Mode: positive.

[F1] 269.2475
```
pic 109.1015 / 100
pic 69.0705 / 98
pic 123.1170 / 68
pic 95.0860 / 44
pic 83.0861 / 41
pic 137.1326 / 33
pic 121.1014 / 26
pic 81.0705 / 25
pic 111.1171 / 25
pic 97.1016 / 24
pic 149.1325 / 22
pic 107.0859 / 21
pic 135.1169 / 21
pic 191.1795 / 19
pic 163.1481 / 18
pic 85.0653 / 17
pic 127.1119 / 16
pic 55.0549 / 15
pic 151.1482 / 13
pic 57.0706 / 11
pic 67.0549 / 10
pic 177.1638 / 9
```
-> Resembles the [M+H]+ spectrum of FA 16:1 (m/z 255.2319); the precursor differs by +CH2. Likely C17H32O2, observed as [M+H]+. Most simply one more CH2 (methylated form or homolog), position undetermined. The scaffold is a hypothesis. Retention 10.2 min.
Peak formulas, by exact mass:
- 55.0549: C4H7+
- 57.0706: C4H9+
- 67.0549: C5H7+
- 69.0705: C5H9+
- 81.0705: C6H9+ (C11H24O2 lost)
- 83.0861: C6H11+ (C11H22O2 lost)
- 85.0653: C5H9O+ (C12H24O lost)
- 95.0860: C7H11+ (C10H22O2 lost)
- 97.1016: C7H13+ (C10H20O2 lost)
- 107.0859: C8H11+ (C9H22O2 lost)
- 109.1015: C8H13+ (C9H20O2 lost)
- 111.1171: C8H15+ (C9H18O2 lost)
- 121.1014: C9H13+ (C8H20O2 lost)
- 123.1170: C9H15+ (C8H18O2 lost)
- 127.1119: C8H15O+ (C9H18O lost)
- 135.1169: C10H15+ (C7H18O2 lost)
- 137.1326: C10H17+ (C7H16O2 lost)
- 151.1482: C11H19+ (C6H14O2 lost)
- 191.1795: C14H23+ (C3H10O2 lost)

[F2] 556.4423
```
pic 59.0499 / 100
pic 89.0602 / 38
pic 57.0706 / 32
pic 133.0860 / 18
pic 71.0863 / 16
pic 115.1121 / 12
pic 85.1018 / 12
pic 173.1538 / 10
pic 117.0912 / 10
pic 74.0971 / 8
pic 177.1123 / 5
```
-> C28H62NO9+; most likely C28H58O9 as [M+NH4]+. No structure assigned. Likely class: Organooxygen compounds. Retention 10.2 min.
Ranked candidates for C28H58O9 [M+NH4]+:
- CCCCOCC(C)OCC(C)OCC(C)OCC(C)OCC(C)OCC(C)OCC(C)OCC(C)O (49%)
- CCCCOC(C)COC(C)COC(C)COC(C)COC(C)COC(C)COC(C)COC(C)CO (8%)
- something else (43%)
Peak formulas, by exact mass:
- 57.0706: C4H9+
- 59.0499: C3H7O+
- 71.0863: C5H11+
- 85.1018: C6H13+
- 89.0602: C4H9O2+
- 115.1121: C7H15O+
- 117.0912: C6H13O2+
- 133.0860: C6H13O3+
- 173.1538: C10H21O2+
- 177.1123: C8H17O4+

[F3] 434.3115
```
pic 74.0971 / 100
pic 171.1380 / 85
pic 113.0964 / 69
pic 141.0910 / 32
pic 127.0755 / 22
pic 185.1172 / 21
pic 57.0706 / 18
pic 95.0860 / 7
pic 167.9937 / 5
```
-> Best ion formula, uncertain: C22H44NO7+. Retention 10.1 min.
Peak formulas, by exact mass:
- 57.0706: C4H9+
- 95.0860: C7H11+
- 113.0964: C7H13O+
- 127.0755: C7H11O2+
- 141.0910: C8H13O2+
- 171.1380: C10H19O2+
- 185.1172: C10H17O3+

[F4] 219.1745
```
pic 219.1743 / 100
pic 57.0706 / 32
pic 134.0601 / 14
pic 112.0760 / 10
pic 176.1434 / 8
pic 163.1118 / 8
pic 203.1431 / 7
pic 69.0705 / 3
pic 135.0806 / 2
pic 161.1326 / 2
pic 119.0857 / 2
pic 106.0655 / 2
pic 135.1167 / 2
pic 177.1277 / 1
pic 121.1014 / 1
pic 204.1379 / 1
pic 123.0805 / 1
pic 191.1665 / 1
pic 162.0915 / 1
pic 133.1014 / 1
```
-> Ion formula C15H23O+; adduct and structure open. Retention 10.1 min.
Peak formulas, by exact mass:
- 57.0706: C4H9+ (C11H14O lost)
- 69.0705: C5H9+ (C10H14O lost)
- 119.0857: C9H11+ (C6H12O lost)
- 135.0806: C9H11O+ (C6H12 lost)
- 135.1167: C10H15+ (C5H8O lost)
- 161.1326: C12H17+ (C3H6O lost)
- 163.1118: C11H15O+ (C4H8 lost)
- 177.1277: C12H17O+ (C3H6 lost)
- 203.1431: C14H19O+ (CH4 lost)
- 219.1743: C15H23O+ precursor

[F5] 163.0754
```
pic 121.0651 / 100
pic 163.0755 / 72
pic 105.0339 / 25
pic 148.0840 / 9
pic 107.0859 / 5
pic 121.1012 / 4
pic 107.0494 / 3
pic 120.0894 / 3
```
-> Ion formula C10H11O2+; adduct and structure open. Retention 10.1 min.
Peak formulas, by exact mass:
- 105.0339: C7H5O+ (C3H6O lost)
- 107.0859: C8H11+ (C2O2 lost)
- 121.0651: C8H9O+ (C2H2O lost)
- 163.0755: C10H11O2+ precursor

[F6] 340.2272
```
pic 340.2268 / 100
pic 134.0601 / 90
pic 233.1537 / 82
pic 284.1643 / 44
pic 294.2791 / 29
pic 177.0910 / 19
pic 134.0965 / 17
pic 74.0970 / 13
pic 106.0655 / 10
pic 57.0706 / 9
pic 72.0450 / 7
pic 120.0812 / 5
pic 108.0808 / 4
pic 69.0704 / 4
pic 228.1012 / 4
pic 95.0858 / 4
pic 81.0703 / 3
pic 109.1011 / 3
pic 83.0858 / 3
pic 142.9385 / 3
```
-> C22H30NO2+; most likely C22H29NO2 as [M+H]+. No structure assigned. Likely class: Benzene and substituted derivatives. Retention 10.1 min.
Ranked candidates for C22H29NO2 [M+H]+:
- CN(C(=O)c1cc(C(C)(C)C)c(O)c(C(C)(C)C)c1)c1ccccc1 (in silico) (12%)
- 3,5-ditert-butyl-4-hydroxy-N-(4-methylphenyl)benzamide, Cc1ccc(NC(=O)c2cc(C(C)(C)C)c(O)c(C(C)(C)C)c2)cc1 (5%)
- something else (83%)
Peak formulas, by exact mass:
- 57.0706: C4H9+
- 69.0704: C5H9+
- 72.0450: C3H6NO+
- 74.0970: C4H12N+
- 106.0655: C7H8N+
- 108.0808: C7H10N+
- 120.0812: C8H10N+
- 134.0601: C8H8NO+
- 134.0965: C9H12N+
- 177.0910: C11H13O2+ (C11H17N lost)
- 233.1537: C15H21O2+ (C7H9N lost)
- 340.2268: C22H30NO2+ precursor

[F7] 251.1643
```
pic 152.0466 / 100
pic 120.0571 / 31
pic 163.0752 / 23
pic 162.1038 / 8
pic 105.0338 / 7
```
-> Ion formula C15H23O3+; adduct and structure open. Retention 10.1 min.
Peak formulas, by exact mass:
- 105.0338: C7H5O+ (C8H18O2 lost)
- 120.0571: C8H8O+•
- 152.0466: C8H8O3+•
- 163.0752: C10H11O2+ (C5H12O lost)

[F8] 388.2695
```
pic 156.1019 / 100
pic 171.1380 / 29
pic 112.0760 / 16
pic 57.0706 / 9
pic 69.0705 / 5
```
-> Ion formula C20H38NO6+; adduct and structure open. Likely class: Piperidines. Retention 10.2 min.
Peak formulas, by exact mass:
- 57.0706: C4H9+
- 69.0705: C5H9+
- 112.0760: C6H10NO+
- 156.1019: C8H14NO2+
- 171.1380: C10H19O2+

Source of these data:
Acquired on: Q Exactive HF
Preparation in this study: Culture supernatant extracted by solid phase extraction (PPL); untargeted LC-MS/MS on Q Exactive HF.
Material: culture supernatant
Extract: solid phase extraction (PPL)
Dataset: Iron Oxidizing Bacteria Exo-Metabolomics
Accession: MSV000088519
